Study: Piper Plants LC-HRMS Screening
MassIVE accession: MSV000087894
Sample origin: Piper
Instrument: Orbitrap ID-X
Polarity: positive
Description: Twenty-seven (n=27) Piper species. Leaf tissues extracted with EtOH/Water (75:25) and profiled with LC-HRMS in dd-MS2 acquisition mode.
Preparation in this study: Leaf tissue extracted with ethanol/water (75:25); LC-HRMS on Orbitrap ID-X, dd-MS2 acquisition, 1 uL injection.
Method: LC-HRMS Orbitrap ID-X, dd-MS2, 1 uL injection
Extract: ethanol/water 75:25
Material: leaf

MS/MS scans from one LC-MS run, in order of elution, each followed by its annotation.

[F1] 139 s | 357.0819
strong (>30%): 179.0340 [C9H7O4+ (loss of C6H10O6)]
medium (5-30%): 69.0332 [C4H5O+] 81.0334 [C5H5O+] 97.0281 [C5H5O2+] 123.0438 [C7H7O2+] 133.0283 [C8H5O2+] 135.0439 [C8H7O2+] 151.0388 [C8H7O3+] 161.0233 [C9H5O3+ (loss of C6H12O7)]
weak (<5%): 85.0282 [C4H5O2+] 95.0491 107.0487 [C7H7O+] 115.0387 125.0230 [C6H5O3+] 131.0496 137.0597 173.0600 175.0395 179.0078 189.0545
Result: Ion formula C15H17O10+; adduct and structure open.

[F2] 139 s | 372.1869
strong (>30%): 85.0282 [C4H5O2+] 97.0282 [C5H5O2+]
medium (5-30%): 69.0333 [C4H5O+] 73.0282 [C3H5O2+] 101.0605 [C5H9O2+] 109.0289 [C6H5O2+] 115.0390 [C5H7O3+] 116.9140 127.0386 [C6H7O3+] 127.9358 135.0440 [C8H7O2+] 136.0474 145.0492 [C6H9O4+] 166.9151 284.7922
Result: Ion C14H30NO10+, likely [M+NH4]+ of C14H26O10; structure open.
Chance of each structure for C14H26O10 [M+NH4]+: 0.24 CCCOC1OC(COC2OCC(O)C(O)C2O)C(O)C(O)C1O; 0.04 CC(C)OC1OC(COC2OCC(O)C(O)C2O)C(O)C(O)C1O; 0.72 other

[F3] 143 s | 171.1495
strong (>30%): 53.9390 55.0541 [C4H7+ (loss of C5H12N2O)] 72.0442 [C3H6NO+ (loss of C6H13N)]
medium (5-30%): 70.9416 78.9969 82.9330 83.0855 [C6H11+ (loss of C3H8N2O)] 88.9522 89.0709 [C3H9N2O+ (loss of C6H10)] 97.0074 100.1119 [C6H14N+ (loss of C3H5NO)] 126.9555
weak (<5%): 57.0698 [C4H9+ (loss of C5H10N2O)] 63.0743 71.9494 72.0805 [C4H10N+ (loss of C5H9NO)] 94.9652 98.0993 101.9518 102.0660 111.9687
Result: Ion C9H19N2O+, likely [M+H]+ of C9H18N2O; structure open.
Chance of each structure for C9H18N2O [M+H]+: 0.39 3-Cyclohexyl-1,1-dimethylurea, CN(C)C(=O)NC1CCCCC1; 0.61 other

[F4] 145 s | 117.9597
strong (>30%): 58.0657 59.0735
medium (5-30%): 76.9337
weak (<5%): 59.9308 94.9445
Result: Not annotated.

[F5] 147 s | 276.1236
strong (>30%): 190.0260 [C10H6O4+•] 205.0497 [C11H9O4+ (loss of C4H9N)]
medium (5-30%): 70.0648 [C4H8N+] 98.0598 [C5H8NO+ (loss of C10H10O3)] 147.0441 [C9H7O2+ (loss of C6H11NO2)] 162.0314 175.0388 [C10H7O3+ (loss of C5H11NO)] 180.8882 208.8832
weak (<5%): 71.0727 119.0487 147.0137 226.8924
Result: Ion C15H18NO4+, likely [M+H]+ of C15H17NO4; structure open.
Chance of each structure for C15H17NO4 [M+H]+: 0.49 COc1cc2c(cc1C=CC(=O)N1CCCC1)OCO2; 0.05 COc1cc(C=CC(=O)N2CCCC2)cc2c1OCO2; 0.46 other

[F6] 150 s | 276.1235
strong (>30%): 98.0598 [C5H8NO+ (loss of C10H10O3)] 190.0261 [C10H6O4+•] 205.0498 [C11H9O4+ (loss of C4H9N)]
medium (5-30%): 70.0650 [C4H8N+] 119.0492 [C8H7O+ (loss of C7H11NO3)] 147.0446 [C9H7O2+ (loss of C6H11NO2)] 162.0312 175.0389 [C10H7O3+ (loss of C5H11NO)] 180.8882 208.8835 226.8951
weak (<5%): 147.0804 190.8709 223.9756 252.8912 262.9738
Result: Ion C15H18NO4+, likely [M+H]+ of C15H17NO4; structure open.
Chance of each structure for C15H17NO4 [M+H]+: 0.49 COc1cc2c(cc1C=CC(=O)N1CCCC1)OCO2; 0.05 COc1cc(C=CC(=O)N2CCCC2)cc2c1OCO2; 0.46 other

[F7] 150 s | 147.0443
strong (>30%): 91.0542 [C7H7+ (loss of C2O2)]
medium (5-30%): 64.9272 65.0385 [C5H5+ (loss of C4H2O2)] 69.9339 119.0493 [C8H7O+ (loss of CO)]
weak (<5%): 55.9344 70.9418 83.0685 87.9445 88.9518 101.0388 101.0793 105.0698 105.9550 119.0858 147.0440 [C9H7O2+ (precursor)]
Result: Ion formula C9H7O2+; adduct and structure open.

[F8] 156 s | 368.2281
strong (>30%): 135.1168 [C10H15+] 153.1275 [C10H17O+]
medium (5-30%): 69.0334 [C4H5O+] 85.0282 [C4H5O2+] 93.0697 [C7H9+] 95.0855 [C7H11+] 97.0280 [C5H5O2+] 97.0645 [C6H9O+] 107.0854 [C8H11+] 109.1014 [C8H13+] 127.0378
weak (<5%): 81.0695 [C6H9+] 145.8801 218.0814
Result: Ion C16H34NO8+, likely [M+NH4]+ of C16H30O8; structure open.

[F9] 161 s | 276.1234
strong (>30%): 84.0805 [C5H10N+ (loss of C10H8O4)] 85.0645 [C5H9O+ (loss of C10H9NO3)] 98.0598 [C5H8NO+ (loss of C10H10O3)] 102.0910 [C5H12NO+ (loss of C10H6O3)] 144.1018 [C7H14NO2+ (loss of C8H4O2)] 190.0262 [C10H6O4+•] 205.0497 [C11H9O4+ (loss of C4H9N)]
medium (5-30%): 60.0442 [C2H6NO+] 67.0540 [C5H7+] 70.0648 [C4H8N+] 112.0754 [C6H10NO+ (loss of C9H8O3)] 130.0863 [C6H12NO2+ (loss of C9H6O2)] 147.0443 [C9H7O2+ (loss of C6H11NO2)] 148.0966 162.0316 175.0392 [C10H7O3+ (loss of C5H11NO)] 180.8882 208.8835
weak (<5%): 87.0075 [C3H3O3+ (loss of C12H15NO)] 126.0918 [C7H12NO+ (loss of C8H6O3)] 213.7911
Result: Ion formula C15H18NO4+; adduct and structure open.

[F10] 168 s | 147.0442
strong (>30%): 91.0546 [C7H7+ (loss of C2O2)]
medium (5-30%): 64.9275 65.0388 [C5H5+ (loss of C4H2O2)] 119.0498 [C8H7O+ (loss of CO)]
weak (<5%): 55.9345 69.9343 70.9421 83.0686 87.9448 95.0495 101.0792 105.0704 105.9555 123.9660 147.0453 [C9H7O2+ (precursor)]
Result: Ion formula C9H7O2+; adduct and structure open.

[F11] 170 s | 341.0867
strong (>30%): 163.0391 [C9H7O3+ (loss of C6H10O6)] 179.0341 [C9H7O4+ (loss of C6H10O5)]
medium (5-30%): 105.0700 [C8H9+] 133.0285 [C8H5O2+] 135.0439 [C8H7O2+] 163.0751 [C10H11O2+ (loss of C5H6O7)] 165.0544 [C9H9O3+ (loss of C6H8O6)]
weak (<5%): 175.1732
Result: Ion formula C15H17O9+; adduct and structure open.

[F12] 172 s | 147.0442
strong (>30%): 91.0546 [C7H7+ (loss of C2O2)]
medium (5-30%): 65.0388 [C5H5+ (loss of C4H2O2)] 119.0498 [C8H7O+ (loss of CO)]
weak (<5%): 64.9275 69.9342 147.0450 [C9H7O2+ (precursor)]
Result: Ion formula C9H7O2+; adduct and structure open.

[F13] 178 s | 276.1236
strong (>30%): 98.0598 [C5H8NO+ (loss of C10H10O3)] 190.0261 [C10H6O4+•] 205.0497 [C11H9O4+ (loss of C4H9N)]
medium (5-30%): 70.0650 [C4H8N+] 147.0442 [C9H7O2+ (loss of C6H11NO2)] 162.0311 [C9H6O3+•] 175.0389 [C10H7O3+ (loss of C5H11NO)] 180.8880 208.8821 226.8940
weak (<5%): 57.0383
Result: Ion C15H18NO4+, likely [M+H]+ of C15H17NO4; structure open.
Chance of each structure for C15H17NO4 [M+H]+: 0.49 COc1cc2c(cc1C=CC(=O)N1CCCC1)OCO2; 0.05 COc1cc(C=CC(=O)N2CCCC2)cc2c1OCO2; 0.46 other

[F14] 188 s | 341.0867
strong (>30%): 163.0390 [C9H7O3+ (loss of C6H10O6)]
medium (5-30%): 135.0438 [C8H7O2+] 145.0284 [C9H5O2+ (loss of C6H12O7)]
weak (<5%): 69.0331 85.0280 89.0385 97.0282 115.0393 117.0333 [C8H5O+] 119.0489 125.0232 [C6H5O3+] 133.0282 137.0594 147.0438 148.0473 149.0489 163.0744 165.0541
Result: Ion formula C15H17O9+; adduct and structure open.

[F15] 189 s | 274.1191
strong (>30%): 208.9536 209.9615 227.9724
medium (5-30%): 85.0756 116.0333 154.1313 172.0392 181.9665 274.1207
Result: No confident match or formula.

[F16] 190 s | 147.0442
strong (>30%): 91.0540 [C7H7+ (loss of C2O2)]
medium (5-30%): 65.0384 [C5H5+ (loss of C4H2O2)] 119.0491 [C8H7O+ (loss of CO)]
weak (<5%): 64.9271 69.9338 95.0490 147.0442 [C9H7O2+ (precursor)]
Result: Ion formula C9H7O2+; adduct and structure open.

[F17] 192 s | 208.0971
strong (>30%): 91.0540 [C7H7+ (loss of C4H7NO3)] 134.0600 [C8H8NO+ (loss of C3H6O2)] 136.0756 [C8H10NO+ (loss of C3H4O2)] 180.1022 [C10H14NO2+ (loss of CO)]
medium (5-30%): 55.0177 [C3H3O+ (loss of C8H11NO2)] 93.0696 [C7H9+ (loss of C4H5NO3)] 94.0649 [C6H8N+ (loss of C5H6O3)] 95.0489 [C6H7O+ (loss of C5H7NO2)] 108.0805 [C7H10N+ (loss of C4H4O3)] 117.0697 [C9H9+ (loss of C2H5NO3)] 118.0649 [C8H8N+ (loss of C3H6O3)] 119.0490 [C8H7O+ (loss of C3H7NO2)] 120.0807 [C8H10N+ (loss of C3H4O3)] 121.0885 [C8H11N+•] 134.0963 [C9H12N+ (loss of C2H2O3)] 135.0678 [C8H9NO+•] 147.0677 [C9H9NO+•] 148.0757 [C9H10NO+ (loss of C2H4O2)] 149.0835 [C9H11NO+•] 162.0548 [C9H8NO2+ (loss of C2H6O)] 162.0913 [C10H12NO+ (loss of CH2O2)] 177.0787 [C10H11NO2+•]
Result: Ion C11H14NO3+, likely [M+H]+ of C11H13NO3; structure open.

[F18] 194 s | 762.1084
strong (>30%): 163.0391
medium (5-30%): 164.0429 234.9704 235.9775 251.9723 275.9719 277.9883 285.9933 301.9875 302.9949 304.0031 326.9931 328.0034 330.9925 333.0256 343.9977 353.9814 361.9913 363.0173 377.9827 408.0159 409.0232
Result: Not annotated.

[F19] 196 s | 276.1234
strong (>30%): 98.0598 [C5H8NO+ (loss of C10H10O3)] 190.0262 [C10H6O4+•] 205.0499 [C11H9O4+ (loss of C4H9N)]
medium (5-30%): 70.0650 [C4H8N+] 119.0489 [C8H7O+ (loss of C7H11NO3)] 147.0442 [C9H7O2+ (loss of C6H11NO2)] 162.0311 [C9H6O3+•] 175.0396 [C10H7O3+ (loss of C5H11NO)] 180.8885 208.8831
weak (<5%): 162.8760
Result: Ion C15H18NO4+, likely [M+H]+ of C15H17NO4; structure open.
Chance of each structure for C15H17NO4 [M+H]+: 0.49 COc1cc2c(cc1C=CC(=O)N1CCCC1)OCO2; 0.05 COc1cc(C=CC(=O)N2CCCC2)cc2c1OCO2; 0.46 other

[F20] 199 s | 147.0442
strong (>30%): 91.0541 [C7H7+ (loss of C2O2)]
medium (5-30%): 65.0385 [C5H5+ (loss of C4H2O2)] 119.0492 [C8H7O+ (loss of CO)]
weak (<5%): 64.9272 147.0440 [C9H7O2+ (precursor)]
Result: Ion formula C9H7O2+; adduct and structure open.

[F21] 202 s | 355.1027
strong (>30%): 163.0390 [C9H7O3+ (loss of C7H12O6)]
medium (5-30%): 89.0383 [C7H5+] 117.0333 [C8H5O+] 135.0439 [C8H7O2+] 145.0284 [C9H5O2+]
weak (<5%): 107.0489 [C7H7O+] 131.0491 177.0550
Result: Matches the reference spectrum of Chlorogenic Acid. Formula C16H18O9, ion [M+H]+, structure O=C(C=Cc1ccc(O)c(O)c1)OC1CC(O)(C(=O)O)CC(O)C1O. The spectrum does not separate it from Cryptochlorogenic acid (O=C(C=Cc1ccc(O)c(O)c1)OC1C(O)CC(O)(C(=O)O)CC1O).

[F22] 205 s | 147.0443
strong (>30%): 91.0540 [C7H7+ (loss of C2O2)]
medium (5-30%): 64.9271 65.0384 [C5H5+ (loss of C4H2O2)] 119.0491 [C8H7O+ (loss of CO)]
weak (<5%): 55.0545 69.9338 83.0682 101.0789 105.0697 105.9544 147.0438 [C9H7O2+ (precursor)]
Result: Ion formula C9H7O2+; adduct and structure open.

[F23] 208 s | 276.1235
strong (>30%): 98.0599 [C5H8NO+ (loss of C10H10O3)] 190.0263 [C10H6O4+•] 205.0500 [C11H9O4+ (loss of C4H9N)]
medium (5-30%): 70.0651 [C4H8N+] 147.0443 [C9H7O2+ (loss of C6H11NO2)] 162.0315 175.0393 [C10H7O3+ (loss of C5H11NO)] 180.8888 208.8836 226.8945
weak (<5%): 72.0072 95.1066 98.9733
Result: Ion C15H18NO4+, likely [M+H]+ of C15H17NO4; structure open.
Chance of each structure for C15H17NO4 [M+H]+: 0.49 COc1cc2c(cc1C=CC(=O)N1CCCC1)OCO2; 0.05 COc1cc(C=CC(=O)N2CCCC2)cc2c1OCO2; 0.46 other

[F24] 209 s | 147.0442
strong (>30%): 91.0542 [C7H7+ (loss of C2O2)]
medium (5-30%): 64.9272 65.0385 [C5H5+ (loss of C4H2O2)] 119.0493 [C8H7O+ (loss of CO)]
weak (<5%): 69.9338 83.0685 95.0492 105.9547 147.0446 [C9H7O2+ (precursor)]
Result: Ion formula C9H7O2+; adduct and structure open.

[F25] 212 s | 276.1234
strong (>30%): 190.0260 [C10H6O4+•] 205.0498 [C11H9O4+ (loss of C4H9N)]
medium (5-30%): 70.0650 [C4H8N+] 98.0598 [C5H8NO+ (loss of C10H10O3)] 147.0439 [C9H7O2+ (loss of C6H11NO2)] 162.0305 175.0390 [C10H7O3+ (loss of C5H11NO)] 180.8881 205.0717 208.8829
weak (<5%): 80.9703 85.8991 98.9752
Result: Ion C15H18NO4+, likely [M+H]+ of C15H17NO4; structure open.
Chance of each structure for C15H17NO4 [M+H]+: 0.49 COc1cc2c(cc1C=CC(=O)N1CCCC1)OCO2; 0.05 COc1cc(C=CC(=O)N2CCCC2)cc2c1OCO2; 0.46 other
